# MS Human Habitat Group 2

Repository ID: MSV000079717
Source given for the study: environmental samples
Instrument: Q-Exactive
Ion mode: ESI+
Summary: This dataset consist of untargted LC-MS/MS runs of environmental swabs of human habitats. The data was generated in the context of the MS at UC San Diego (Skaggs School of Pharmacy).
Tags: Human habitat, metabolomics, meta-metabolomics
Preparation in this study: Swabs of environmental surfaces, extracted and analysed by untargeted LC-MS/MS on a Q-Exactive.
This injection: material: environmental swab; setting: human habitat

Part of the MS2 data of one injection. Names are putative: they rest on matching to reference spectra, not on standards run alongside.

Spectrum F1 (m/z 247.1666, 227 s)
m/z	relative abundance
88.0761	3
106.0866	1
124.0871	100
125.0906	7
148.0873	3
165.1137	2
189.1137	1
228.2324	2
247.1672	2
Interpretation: Ion formula C12H19N6+; adduct and structure open.
Assigned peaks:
124.0871 C6H10N3+
247.1672 precursor

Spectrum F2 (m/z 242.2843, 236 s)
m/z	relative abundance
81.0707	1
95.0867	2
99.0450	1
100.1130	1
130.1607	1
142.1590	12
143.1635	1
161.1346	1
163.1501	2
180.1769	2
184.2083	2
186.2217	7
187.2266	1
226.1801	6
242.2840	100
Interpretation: Best structure, with high confidence: Tetrabutylammonium, CCCC[N+](CCCC)(CCCC)CCCC (C16H36N, [M]+). Likely class: Organonitrogen compounds.
Ranked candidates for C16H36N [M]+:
Tetrabutylammonium, CCCC[N+](CCCC)(CCCC)CCCC, p=0.96
other, p=0.04
Assigned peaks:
100.1130 C6H14N+
142.1590 C9H20N+
186.2217 C12H28N+ loss of C4H8
242.2840 precursor

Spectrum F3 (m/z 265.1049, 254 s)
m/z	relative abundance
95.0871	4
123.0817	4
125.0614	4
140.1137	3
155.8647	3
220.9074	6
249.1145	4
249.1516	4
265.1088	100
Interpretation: No confident match or formula.

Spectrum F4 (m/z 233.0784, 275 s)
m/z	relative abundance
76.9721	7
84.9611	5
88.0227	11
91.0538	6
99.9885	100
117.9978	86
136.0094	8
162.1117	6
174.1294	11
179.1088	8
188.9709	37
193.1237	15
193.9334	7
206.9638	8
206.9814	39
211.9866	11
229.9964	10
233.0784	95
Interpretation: Unknown.

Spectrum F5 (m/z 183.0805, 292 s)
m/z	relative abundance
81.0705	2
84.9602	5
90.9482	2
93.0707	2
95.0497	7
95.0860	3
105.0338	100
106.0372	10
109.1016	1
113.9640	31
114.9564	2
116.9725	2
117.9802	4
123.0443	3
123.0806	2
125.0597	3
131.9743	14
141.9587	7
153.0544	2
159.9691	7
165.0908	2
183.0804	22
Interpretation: Best structure, with high confidence: Benzophenone, O=C(c1ccccc1)c1ccccc1 (C13H10O, [M+H]+). Likely class: Benzene and substituted derivatives.
Ranked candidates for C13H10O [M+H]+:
Benzophenone, O=C(c1ccccc1)c1ccccc1, p=0.96
other, p=0.04
Assigned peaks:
95.0497 C6H7O+ loss of C7H4
105.0338 C7H5O+ benzoyl
183.0804 precursor

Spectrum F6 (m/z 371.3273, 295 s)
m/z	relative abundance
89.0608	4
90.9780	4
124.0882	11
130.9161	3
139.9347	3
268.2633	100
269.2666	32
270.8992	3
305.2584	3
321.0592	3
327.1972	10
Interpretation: Ion formula C21H43N2O3+; adduct and structure open.
Assigned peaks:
268.2633 C17H34NO+

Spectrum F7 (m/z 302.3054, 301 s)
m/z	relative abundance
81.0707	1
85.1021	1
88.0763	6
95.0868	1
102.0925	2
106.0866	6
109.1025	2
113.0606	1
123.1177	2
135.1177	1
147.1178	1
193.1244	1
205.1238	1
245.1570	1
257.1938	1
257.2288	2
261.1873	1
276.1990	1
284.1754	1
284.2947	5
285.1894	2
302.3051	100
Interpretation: Ion formula C18H40NO2+; adduct and structure open.
Assigned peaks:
81.0707 C6H9+
85.1021 C6H13+
95.0868 C7H11+
109.1025 C8H13+
123.1177 C9H15+
135.1177 C10H15+
284.2947 C18H38NO+ loss of H2O
302.3051 precursor

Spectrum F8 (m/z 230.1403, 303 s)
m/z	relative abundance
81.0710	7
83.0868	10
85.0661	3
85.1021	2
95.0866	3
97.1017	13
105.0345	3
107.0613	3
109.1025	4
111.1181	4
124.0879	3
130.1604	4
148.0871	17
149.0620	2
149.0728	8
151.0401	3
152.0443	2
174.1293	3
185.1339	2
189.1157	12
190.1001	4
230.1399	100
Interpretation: Ion formula C12H16N5+; adduct and structure open. Another ion of the same compound would help confirm this.
Assigned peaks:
81.0710 C6H9+
83.0868 C6H11+
85.1021 C6H13+
95.0866 C7H11+
97.1017 C7H13+
107.0613 C6H7N2+
109.1025 C8H13+
124.0879 C6H10N3+
148.0871 C8H10N3+ loss of C4H6N2
230.1399 precursor

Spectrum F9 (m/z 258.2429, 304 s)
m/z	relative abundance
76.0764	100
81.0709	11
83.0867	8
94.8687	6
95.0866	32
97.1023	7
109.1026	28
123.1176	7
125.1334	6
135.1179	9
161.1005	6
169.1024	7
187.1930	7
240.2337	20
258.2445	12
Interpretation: C15H31NO2, [M+H]+: Lauric isopropanolamide or an isomer (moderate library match). CCCCCCCCCCCC(=O)NCC(C)O The spectrum does not place double bonds or branches.
Assigned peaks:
76.0764 C3H10NO+
81.0709 C6H9+
83.0867 C6H11+
95.0866 C7H11+
97.1023 C7H13+
109.1026 C8H13+
123.1176 C9H15+
240.2337 C15H30NO+ loss of H2O
258.2445 precursor

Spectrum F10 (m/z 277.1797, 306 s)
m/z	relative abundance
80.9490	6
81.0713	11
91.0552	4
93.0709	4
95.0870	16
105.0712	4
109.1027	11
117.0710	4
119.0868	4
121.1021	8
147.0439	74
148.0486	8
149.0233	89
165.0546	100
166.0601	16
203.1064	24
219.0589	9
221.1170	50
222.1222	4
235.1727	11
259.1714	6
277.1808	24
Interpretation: Likely formula C17H24O3 ([M+H]+, ion C17H25O3+). Likely class: Cinnamic acids and derivatives.
Ranked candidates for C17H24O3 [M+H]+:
3,5-Di-tert-butyl-4-hydroxycinnamic acid, (E)-, CC(C)(C)c1cc(C=CC(=O)O)cc(C(C)(C)C)c1O, p=0.48
butyl 3-(4-butoxyphenyl)prop-2-enoate, CCCCOC(=O)C=Cc1ccc(OCCCC)cc1, p=0.03
other, p=0.49
Assigned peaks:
105.0712 C8H9+
117.0710 C9H9+
121.1021 C9H13+
147.0439 C9H7O2+
149.0233 C8H5O3+
165.0546 C9H9O3+
259.1714 C17H23O2+ loss of H2O
277.1808 precursor

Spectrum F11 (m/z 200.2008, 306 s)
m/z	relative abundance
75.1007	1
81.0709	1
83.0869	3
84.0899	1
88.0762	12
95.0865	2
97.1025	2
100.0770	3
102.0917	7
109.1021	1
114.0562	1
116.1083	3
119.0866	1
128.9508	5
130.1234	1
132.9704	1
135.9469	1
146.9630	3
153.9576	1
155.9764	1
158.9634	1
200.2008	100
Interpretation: Likely formula C12H25NO ([M+H]+, ion C12H26NO+).
Ranked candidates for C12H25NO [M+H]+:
N,N-Dimethyldecanamide, CCCCCCCCCC(=O)N(C)C, p=0.30
Dodecanamide, CCCCCCCCCCCC(N)=O, p=0.10
other, p=0.60
Assigned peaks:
81.0709 C6H9+
88.0762 C4H10NO+
95.0865 C7H11+
97.1025 C7H13+
100.0770 C5H10NO+
102.0917 C5H12NO+ loss of C7H14
109.1021 C8H13+ loss of C4H13NO
116.1083 C6H14NO+ loss of C6H12
130.1234 C7H16NO+ loss of C5H10
200.2008 precursor

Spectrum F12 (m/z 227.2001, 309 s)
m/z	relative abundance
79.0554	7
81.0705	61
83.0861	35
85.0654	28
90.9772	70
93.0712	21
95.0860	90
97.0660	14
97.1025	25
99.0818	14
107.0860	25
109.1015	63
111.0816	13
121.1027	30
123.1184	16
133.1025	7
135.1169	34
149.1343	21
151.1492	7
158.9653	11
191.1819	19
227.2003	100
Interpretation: Likely formula C14H26O2 ([M+H]+, ion C14H27O2+).
Assigned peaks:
79.0554 C6H7+
81.0705 C6H9+
83.0861 C6H11+
85.0654 C5H9O+
93.0712 C7H9+
95.0860 C7H11+
97.0660 C6H9O+
97.1025 C7H13+
99.0818 C6H11O+
107.0860 C8H11+
109.1015 C8H13+
111.0816 C7H11O+
151.1492 C11H19+ loss of C3H8O2
227.2003 precursor

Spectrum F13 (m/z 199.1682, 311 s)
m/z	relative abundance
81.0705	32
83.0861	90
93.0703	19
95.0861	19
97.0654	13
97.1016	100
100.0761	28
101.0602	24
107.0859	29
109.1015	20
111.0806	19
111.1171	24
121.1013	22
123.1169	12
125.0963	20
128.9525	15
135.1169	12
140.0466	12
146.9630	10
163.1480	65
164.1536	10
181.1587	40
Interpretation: Likely formula C12H22O2 ([M+H]+, ion C12H23O2+).
Assigned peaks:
81.0705 C6H9+
83.0861 C6H11+
93.0703 C7H9+
95.0861 C7H11+
97.0654 C6H9O+
97.1016 C7H13+
101.0602 C5H9O2+ loss of C7H14
107.0859 C8H11+ loss of C4H12O2
109.1015 C8H13+ loss of C4H10O2
111.0806 C7H11O+ loss of C5H12O
111.1171 C8H15+ loss of C4H8O2
121.1013 C9H13+ loss of C3H10O2
123.1169 C9H15+ loss of C3H8O2
125.0963 C8H13O+ loss of C4H10O
135.1169 C10H15+ loss of C2H8O2
163.1480 C12H19+ loss of 2 H2O
181.1587 C12H21O+ loss of H2O

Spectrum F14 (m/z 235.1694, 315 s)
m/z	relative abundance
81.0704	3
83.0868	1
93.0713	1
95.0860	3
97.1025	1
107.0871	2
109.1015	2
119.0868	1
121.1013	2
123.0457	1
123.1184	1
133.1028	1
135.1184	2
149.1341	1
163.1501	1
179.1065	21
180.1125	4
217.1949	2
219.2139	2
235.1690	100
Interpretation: Ion formula C15H23O2+; adduct and structure open.
Assigned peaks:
81.0704 C6H9+
83.0868 C6H11+
95.0860 C7H11+
97.1025 C7H13+
109.1015 C8H13+
121.1013 C9H13+
179.1065 C11H15O2+ loss of C4H8
235.1690 precursor

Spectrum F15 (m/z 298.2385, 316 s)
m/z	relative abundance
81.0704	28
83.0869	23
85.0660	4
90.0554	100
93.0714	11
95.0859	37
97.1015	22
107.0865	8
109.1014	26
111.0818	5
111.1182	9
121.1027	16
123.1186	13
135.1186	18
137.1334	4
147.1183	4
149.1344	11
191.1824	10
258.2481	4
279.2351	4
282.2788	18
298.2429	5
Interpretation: C17H31NO3, seen as [M+H]+: FA 14:1 amide of alanine.
Assigned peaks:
81.0704 C6H9+
85.0660 C5H9O+
90.0554 C3H8NO2+
95.0859 C7H11+
97.1015 C7H13+
107.0865 C8H11+
109.1014 C8H13+
111.0818 C7H11O+
111.1182 C8H15+
137.1334 C10H17+
147.1183 C11H15+

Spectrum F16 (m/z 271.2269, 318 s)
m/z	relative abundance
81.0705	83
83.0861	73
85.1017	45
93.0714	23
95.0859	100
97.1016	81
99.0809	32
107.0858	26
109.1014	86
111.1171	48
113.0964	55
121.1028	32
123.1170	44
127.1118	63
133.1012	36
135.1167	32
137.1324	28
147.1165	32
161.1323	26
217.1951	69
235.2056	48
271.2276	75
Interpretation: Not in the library, but it fragments like 12-Hydroxy lauric acid (O=C(O)CCCCCCCCCCCO) offset by +54.0470 = +C4H6. Ion C16H31O3+, neutral C16H30O3. The link is tentative.
Assigned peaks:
81.0705 C6H9+
83.0861 C6H11+
85.1017 C6H13+
95.0859 C7H11+
97.1016 C7H13+
99.0809 C6H11O+
107.0858 C8H11+
109.1014 C8H13+
111.1171 C8H15+
113.0964 C7H13O+
123.1170 C9H15+
127.1118 C8H15O+
133.1012 C10H13+
135.1167 C10H15+
137.1324 C10H17+
147.1165 C11H15+
217.1951 C16H25+ loss of 3 H2O
235.2056 C16H27O+ loss of 2 H2O
271.2276 precursor

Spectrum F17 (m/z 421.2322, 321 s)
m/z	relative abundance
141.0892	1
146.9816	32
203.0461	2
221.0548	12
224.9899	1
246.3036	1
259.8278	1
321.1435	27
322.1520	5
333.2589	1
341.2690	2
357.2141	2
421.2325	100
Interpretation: Likely formula C18H39O7P ([M+Na]+, ion C18H39NaO7P+). Likely class: Organic phosphoric acids and derivatives.
Ranked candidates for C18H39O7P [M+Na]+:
Tri(butoxyethyl)phosphate, CCCCOCCOP(=O)(OCCOCCCC)OCCOCCCC, p=0.17
other, p=0.83
Assigned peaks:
141.0892 C6H14NaO2+
146.9816 C2H5NaO4P+
203.0461 C6H13NaO4P+
221.0548 C6H15NaO5P+
321.1435 C12H27NaO6P+
341.2690 C18H38NaO4+ loss of HPO3
421.2325 precursor

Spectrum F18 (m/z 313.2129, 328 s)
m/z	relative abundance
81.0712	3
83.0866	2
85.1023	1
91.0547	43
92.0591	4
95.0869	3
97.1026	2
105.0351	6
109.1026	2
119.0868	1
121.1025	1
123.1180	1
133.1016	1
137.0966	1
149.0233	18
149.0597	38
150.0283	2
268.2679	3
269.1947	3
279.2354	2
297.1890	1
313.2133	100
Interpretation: Ion formula C19H30NaO2+; adduct and structure open. Another ion of the same compound would help confirm this.
Assigned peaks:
83.0866 C6H11+
91.0547 C7H7+
109.1026 C8H13+
149.0597 C9H9O2+
313.2133 precursor

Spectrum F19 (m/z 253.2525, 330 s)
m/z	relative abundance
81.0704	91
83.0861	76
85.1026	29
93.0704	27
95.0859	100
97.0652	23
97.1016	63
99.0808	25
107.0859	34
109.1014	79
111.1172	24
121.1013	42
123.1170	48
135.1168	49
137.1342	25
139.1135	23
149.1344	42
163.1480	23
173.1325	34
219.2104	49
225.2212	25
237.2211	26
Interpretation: Ion formula C17H33O+; adduct and structure open.
Assigned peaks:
81.0704 C6H9+
83.0861 C6H11+
93.0704 C7H9+
95.0859 C7H11+
97.0652 C6H9O+
97.1016 C7H13+
99.0808 C6H11O+
107.0859 C8H11+
109.1014 C8H13+
111.1172 C8H15+
121.1013 C9H13+
123.1170 C9H15+
135.1168 C10H15+
225.2212 C15H29O+ loss of C2H4

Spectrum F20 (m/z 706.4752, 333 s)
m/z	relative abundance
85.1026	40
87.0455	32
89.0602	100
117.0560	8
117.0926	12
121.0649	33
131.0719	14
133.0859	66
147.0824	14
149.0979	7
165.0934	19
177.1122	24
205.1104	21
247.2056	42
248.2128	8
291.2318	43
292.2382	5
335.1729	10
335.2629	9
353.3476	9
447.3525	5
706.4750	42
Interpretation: Ion formula C36H68NO12+; adduct and structure open.
Assigned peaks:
89.0602 C4H9O2+
117.0560 C5H9O3+
121.0649 C8H9O+
133.0859 C6H13O3+
177.1122 C8H17O4+
205.1104 C12H15NO2+•
247.2056 C17H27O+
291.2318 C19H31O2+
335.1729 C15H27O8+
706.4750 precursor
